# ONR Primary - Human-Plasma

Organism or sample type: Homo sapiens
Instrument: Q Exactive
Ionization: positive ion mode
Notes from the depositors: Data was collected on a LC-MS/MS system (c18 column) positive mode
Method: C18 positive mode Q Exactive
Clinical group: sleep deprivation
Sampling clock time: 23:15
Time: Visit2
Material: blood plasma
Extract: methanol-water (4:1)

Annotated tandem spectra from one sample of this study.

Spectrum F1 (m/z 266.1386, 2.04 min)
strong (>30%): 85.028 [C4H5O2+ (loss of C10H15NO2)] 266.139 [C14H20NO4+ (precursor)]
medium (5-30%): 105.033 [C7H5O+ (loss of C7H15NO3)] 207.065 [C11H11O4+ (loss of C3H9N)] 219.013
Assignment: Ion formula C14H20NO4+; adduct and structure open. Confidence 1.00.

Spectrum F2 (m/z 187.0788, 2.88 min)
strong (>30%): 81.070 [C6H9+ (loss of C3H6O2S)] 88.022 146.060
medium (5-30%): 55.055 [C4H7+ (loss of C5H8O2S)] 58.995 [C2H3S+ (loss of C7H12O2)] 73.011 [C3H5S+ (loss of C6H10O2)] 79.055 [C6H7+ (loss of C3H8O2S)] 144.081 166.117 175.031
Assignment: Ion formula C9H15O2S+; adduct and structure open. This ion alone may not settle the call. Confidence 0.96.

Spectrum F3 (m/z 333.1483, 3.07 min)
strong (>30%): 137.096 [C9H13O+ (loss of C5H12N2O4S)] 212.111 [C11H18NOS+ (loss of C3H7NO4)] 230.121 [C11H20NO2S+ (loss of C3H5NO3)] 230.140 333.148 [C14H25N2O5S+ (precursor)]
medium (5-30%): 97.011 [C5H5S+] 154.123 [C9H16NO+ (loss of C5H9NO4S)] 169.068 [C9H13OS+ (loss of C5H12N2O4)] 240.105 [C12H18NO2S+ (loss of C2H7NO3)] 298.111 [C14H20NO4S+ (loss of H2O + NH3)]
Assignment: C14H25N2O5S+; most likely C14H24N2O5S as [M+H]+. No structure assigned. Class: Carboxylic acids and derivatives. Confidence 0.91.
Candidates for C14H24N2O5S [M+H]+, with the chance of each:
- O=C(O)CCCCCCCC1NC(C(=O)NCC(=O)O)CS1 (in silico) 17%
- something else 83%

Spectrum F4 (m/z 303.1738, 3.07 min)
strong (>30%): 182.154 [C11H20NO+ (loss of C3H7NO2S)] 240.142 [C13H22NOS+ (loss of CH5NO2)] 286.147 [C14H24NO3S+ (loss of NH3)] 303.174 [C14H27N2O3S+ (precursor)]
medium (5-30%): 97.011 [C5H5S+] 113.103 163.112 [C11H15O+ (loss of C3H12N2O2S)] 223.115 [C13H19OS+ (loss of CH8N2O2)] 257.169 258.152 [C13H24NO2S+ (loss of CH3NO)]
Assignment: Ion formula probably C14H27N2O3S+. Class: Carboxylic acids and derivatives. Confidence 0.77.

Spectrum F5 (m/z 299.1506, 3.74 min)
strong (>30%): 83.050 [C5H7O+] 97.101 [C7H13+] 111.044 [C6H7O2+ (loss of C10H12N4)] 125.096 [C8H13O+ (loss of C8H6N4O)] 189.112 271.145
medium (5-30%): 67.055 [C5H7+] 69.034 [C4H5O+] 112.099 212.131 [C14H16N2+•]
Assignment: Best formula C16H18N4O2 as [M+H]+; not identified further.

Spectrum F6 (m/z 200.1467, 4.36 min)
strong (>30%): 74.097 [C4H12N+ (loss of C7H10S)] 116.053 [C5H10NS+ (loss of C6H12)] 200.147 [C11H22NS+ (precursor)]
medium (5-30%): 55.055 [C4H7+ (loss of C7H15NS)] 57.070 [C4H9+ (loss of C7H13NS)] 69.070 [C5H9+ (loss of C6H13NS)] 81.070 [C6H9+ (loss of C5H13NS)] 83.086 [C6H11+ (loss of C5H11NS)] 99.027 [C5H7S+ (loss of C6H15N)] 117.960
Assignment: Ion formula C11H22NS+; adduct and structure open. Confidence 0.99.

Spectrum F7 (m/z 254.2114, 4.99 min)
strong (>30%): 69.070 [C5H9+ (loss of C10H19NO2)] 95.085 [C7H11+ (loss of C8H17NO2)] 109.101 [C8H13+ (loss of C7H15NO2)] 208.206 [C14H26N+ (loss of CH2O2)] 254.212 [C15H28NO2+ (precursor)]
medium (5-30%): 81.070 [C6H9+ (loss of C9H19NO2)] 107.086 [C8H11+ (loss of C7H17NO2)] 152.143 [C10H18N+ (loss of C5H10O2)] 191.180 [C14H23+ (loss of CH5NO2)] 195.138 [C12H19O2+ (loss of C3H9N)]
Assignment: Ion formula C15H28NO2+; adduct and structure open. Confidence 1.00.

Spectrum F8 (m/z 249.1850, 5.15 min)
strong (>30%): 133.101 [C10H13+ (loss of C6H12O2)] 189.164 [C14H21+ (loss of C2H4O2)] 249.185 [C16H25O2+ (precursor)]
medium (5-30%): 81.070 [C6H9+ (loss of C10H16O2)] 93.070 [C7H9+ (loss of C9H16O2)] 95.085 [C7H11+ (loss of C9H14O2)] 119.086 [C9H11+ (loss of C7H14O2)] 121.101 [C9H13+ (loss of C7H12O2)] 149.132 [C11H17+ (loss of C5H8O2)] 231.174 [C16H23O+ (loss of H2O)]
Assignment: Ion formula C16H25O2+; adduct and structure open. Confidence 1.00.
